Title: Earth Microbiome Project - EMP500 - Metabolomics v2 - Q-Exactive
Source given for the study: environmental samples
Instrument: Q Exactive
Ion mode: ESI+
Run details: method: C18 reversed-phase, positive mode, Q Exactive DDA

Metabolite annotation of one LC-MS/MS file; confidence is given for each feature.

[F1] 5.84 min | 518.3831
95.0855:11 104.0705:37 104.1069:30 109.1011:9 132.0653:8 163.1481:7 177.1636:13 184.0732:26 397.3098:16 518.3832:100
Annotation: Level 4: C31H52NO5+.

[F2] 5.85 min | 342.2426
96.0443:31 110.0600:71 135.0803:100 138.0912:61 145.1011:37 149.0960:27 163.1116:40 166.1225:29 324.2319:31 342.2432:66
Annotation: The ion is C22H32NO2+. Estimated probability 0.99.

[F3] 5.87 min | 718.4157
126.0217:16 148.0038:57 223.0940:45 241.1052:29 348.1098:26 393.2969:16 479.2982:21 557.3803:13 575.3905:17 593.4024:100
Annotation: Unassigned.

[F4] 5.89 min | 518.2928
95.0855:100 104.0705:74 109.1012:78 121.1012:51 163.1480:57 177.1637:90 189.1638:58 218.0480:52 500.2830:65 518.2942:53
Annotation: Level 4: C29H44NO5S+.

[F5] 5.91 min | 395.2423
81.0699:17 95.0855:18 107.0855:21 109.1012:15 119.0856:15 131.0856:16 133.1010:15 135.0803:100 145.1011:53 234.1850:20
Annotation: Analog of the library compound (CC(=O)OC1C(=O)C(C)=C(CCC(C)CC(=O)O)C2(C)CCCC(C)(C)C12); mass difference +15.9949, +O. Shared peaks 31, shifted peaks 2. So [M+H]+ of C22H34O6. The link is tentative.

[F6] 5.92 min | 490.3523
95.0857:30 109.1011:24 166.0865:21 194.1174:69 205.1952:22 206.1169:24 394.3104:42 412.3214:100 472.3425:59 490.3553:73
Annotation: The ion is C29H48NO5+. Estimated probability 0.99.

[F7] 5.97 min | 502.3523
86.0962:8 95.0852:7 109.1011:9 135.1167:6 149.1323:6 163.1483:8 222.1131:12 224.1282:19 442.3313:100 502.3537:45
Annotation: The ion is C30H48NO5+. Estimated probability 1.00.

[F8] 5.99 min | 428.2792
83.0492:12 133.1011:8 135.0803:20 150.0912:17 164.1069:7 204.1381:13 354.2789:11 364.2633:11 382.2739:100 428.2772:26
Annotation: The ion is C26H38NO4+. Class: Prenol lipids. Estimated probability 1.00.

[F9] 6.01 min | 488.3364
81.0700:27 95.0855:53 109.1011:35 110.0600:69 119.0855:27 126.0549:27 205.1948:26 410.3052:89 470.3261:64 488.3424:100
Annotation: The ion is C29H46NO5+. Estimated probability 1.00.

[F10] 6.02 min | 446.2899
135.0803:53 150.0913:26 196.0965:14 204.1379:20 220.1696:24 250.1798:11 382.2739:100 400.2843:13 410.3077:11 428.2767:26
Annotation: The ion is C26H40NO5+. Estimated probability 1.00.

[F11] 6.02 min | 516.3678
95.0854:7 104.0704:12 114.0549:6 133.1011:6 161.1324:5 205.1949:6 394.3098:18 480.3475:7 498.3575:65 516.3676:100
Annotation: The ion is C31H50NO5+. Estimated probability 0.98.

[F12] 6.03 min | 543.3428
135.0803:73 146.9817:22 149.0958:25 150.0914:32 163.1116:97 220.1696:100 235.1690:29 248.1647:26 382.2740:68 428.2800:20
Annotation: The ion is C31H47N2O6+. Estimated probability 0.93.

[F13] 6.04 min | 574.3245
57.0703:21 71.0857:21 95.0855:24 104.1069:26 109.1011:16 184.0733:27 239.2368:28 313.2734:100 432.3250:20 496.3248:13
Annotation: The ion is C25H52NO11S+. Class: Glycerolipids. Estimated probability 0.99.

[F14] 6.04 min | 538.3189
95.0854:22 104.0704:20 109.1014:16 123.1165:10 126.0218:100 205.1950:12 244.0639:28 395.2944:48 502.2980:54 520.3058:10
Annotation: Tentative composition C29H48NO6S+. Estimated probability 0.77.

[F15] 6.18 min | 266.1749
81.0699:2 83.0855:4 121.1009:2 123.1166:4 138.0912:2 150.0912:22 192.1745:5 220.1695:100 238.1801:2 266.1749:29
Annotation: Ion C15H24NO3+, likely [M+H]+ of C15H23NO3; structure open. Estimated probability 0.84.

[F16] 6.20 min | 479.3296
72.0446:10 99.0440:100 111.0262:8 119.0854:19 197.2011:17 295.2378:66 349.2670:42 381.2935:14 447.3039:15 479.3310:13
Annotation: Ion C27H47N2O3S+; neutral C27H46N2O3S, RDBE 6; structure open.

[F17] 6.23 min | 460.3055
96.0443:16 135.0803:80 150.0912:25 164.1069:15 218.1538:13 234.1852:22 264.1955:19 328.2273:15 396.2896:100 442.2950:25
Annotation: The ion is C27H42NO5+. Estimated probability 1.00.

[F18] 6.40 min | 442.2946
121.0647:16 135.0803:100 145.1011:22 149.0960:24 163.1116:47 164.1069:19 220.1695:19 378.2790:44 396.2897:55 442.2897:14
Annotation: The ion is C27H40NO4+. Estimated probability 1.00.

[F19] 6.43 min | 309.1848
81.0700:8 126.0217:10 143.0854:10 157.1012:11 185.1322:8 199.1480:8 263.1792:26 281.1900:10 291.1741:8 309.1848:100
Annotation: The ion is C21H25O2+. Estimated probability 1.00.

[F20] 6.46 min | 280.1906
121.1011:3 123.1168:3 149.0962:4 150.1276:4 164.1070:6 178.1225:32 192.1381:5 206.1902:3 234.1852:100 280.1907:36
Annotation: The ion is C16H26NO3+. Class: Carboxylic acids and derivatives. Estimated probability 1.00.

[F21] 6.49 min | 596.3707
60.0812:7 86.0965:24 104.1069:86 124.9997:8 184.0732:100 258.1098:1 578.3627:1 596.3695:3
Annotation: Level 3: LPC 24:6 | C32H54NO7P | [M+H]+.

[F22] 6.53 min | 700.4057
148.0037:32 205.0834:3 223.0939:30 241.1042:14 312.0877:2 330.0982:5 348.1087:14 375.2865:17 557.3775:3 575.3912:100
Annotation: No confident match or formula.

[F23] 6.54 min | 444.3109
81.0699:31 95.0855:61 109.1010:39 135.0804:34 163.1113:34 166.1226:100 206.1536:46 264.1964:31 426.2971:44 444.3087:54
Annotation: Tentative composition C27H42NO4+. Estimated probability 0.89.

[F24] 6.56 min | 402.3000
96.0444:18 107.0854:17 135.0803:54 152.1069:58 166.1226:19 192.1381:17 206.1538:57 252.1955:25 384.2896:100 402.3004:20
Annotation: The ion is C25H40NO3+. Estimated probability 1.00.

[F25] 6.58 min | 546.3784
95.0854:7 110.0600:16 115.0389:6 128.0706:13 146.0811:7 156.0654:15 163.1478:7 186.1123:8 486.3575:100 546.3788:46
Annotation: Tentative composition C32H52NO6+. Estimated probability 0.79.

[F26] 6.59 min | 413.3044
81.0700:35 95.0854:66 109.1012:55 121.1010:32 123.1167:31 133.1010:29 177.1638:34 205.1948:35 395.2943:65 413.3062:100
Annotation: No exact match. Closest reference: Obeticholic acid, CCC1C(O)C2C3CCC(C(C)CCC(=O)O)C3(C)CCC2C2(C)CCC(O)CC12 ([M+H-2H2O]+ 385.3101), shifted by +27.9949 (+CO). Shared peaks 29, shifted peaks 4. Ion formula C27H41O3+. The scaffold is a hypothesis.

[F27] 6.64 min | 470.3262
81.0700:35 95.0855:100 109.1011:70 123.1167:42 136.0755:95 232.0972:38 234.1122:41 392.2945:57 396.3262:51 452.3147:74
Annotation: The ion is C29H44NO4+. Estimated probability 0.96.

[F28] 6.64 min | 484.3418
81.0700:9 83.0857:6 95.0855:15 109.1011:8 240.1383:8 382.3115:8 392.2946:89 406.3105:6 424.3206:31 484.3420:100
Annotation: The ion is C30H46NO4+. Estimated probability 1.00.

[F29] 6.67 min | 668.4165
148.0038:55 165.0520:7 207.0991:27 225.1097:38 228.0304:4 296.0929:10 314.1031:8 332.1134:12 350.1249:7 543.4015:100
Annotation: Not annotated.

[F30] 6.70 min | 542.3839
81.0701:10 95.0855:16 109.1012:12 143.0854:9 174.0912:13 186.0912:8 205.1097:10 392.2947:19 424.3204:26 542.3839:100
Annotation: Tentative composition C33H52NO5+. Estimated probability 0.79.

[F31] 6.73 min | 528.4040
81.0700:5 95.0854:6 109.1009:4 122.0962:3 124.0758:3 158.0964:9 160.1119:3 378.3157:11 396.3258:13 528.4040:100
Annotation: The ion is C33H54NO4+. Estimated probability 0.98.

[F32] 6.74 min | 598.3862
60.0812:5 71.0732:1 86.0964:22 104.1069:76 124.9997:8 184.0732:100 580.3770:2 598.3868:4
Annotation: LPC 24:5, C32H56NO7P, [M+H]+; lysophosphatidylcholine by its class-specific fragments. The chain is known only by its carbons and double bonds.

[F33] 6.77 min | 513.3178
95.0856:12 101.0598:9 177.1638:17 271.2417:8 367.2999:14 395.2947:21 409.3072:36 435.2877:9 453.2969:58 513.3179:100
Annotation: Ion C29H46NaO6+, likely [M+Na]+ of C29H46O6; structure open. Estimated probability 0.92.

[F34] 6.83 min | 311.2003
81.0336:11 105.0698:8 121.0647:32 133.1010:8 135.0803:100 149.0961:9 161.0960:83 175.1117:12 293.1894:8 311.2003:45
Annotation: The ion is C21H27O2+. Estimated probability 1.00.

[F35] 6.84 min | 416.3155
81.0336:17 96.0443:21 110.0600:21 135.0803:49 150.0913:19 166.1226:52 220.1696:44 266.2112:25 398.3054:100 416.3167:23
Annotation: The ion is C26H42NO3+. Class: Prenol lipids. Estimated probability 1.00.

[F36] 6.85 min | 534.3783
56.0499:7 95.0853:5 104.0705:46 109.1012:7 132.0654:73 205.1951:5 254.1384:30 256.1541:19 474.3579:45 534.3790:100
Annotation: Tentative composition C31H52NO6+. Estimated probability 0.78.

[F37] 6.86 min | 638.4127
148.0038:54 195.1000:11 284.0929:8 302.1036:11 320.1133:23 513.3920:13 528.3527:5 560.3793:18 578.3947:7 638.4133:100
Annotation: Unknown.

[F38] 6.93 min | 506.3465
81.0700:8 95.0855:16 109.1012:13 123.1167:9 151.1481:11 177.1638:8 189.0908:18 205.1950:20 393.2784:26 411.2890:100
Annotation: Ion C29H48NO6+, likely [M+NH4]+ of C29H44O6; structure open. Estimated probability 0.94.
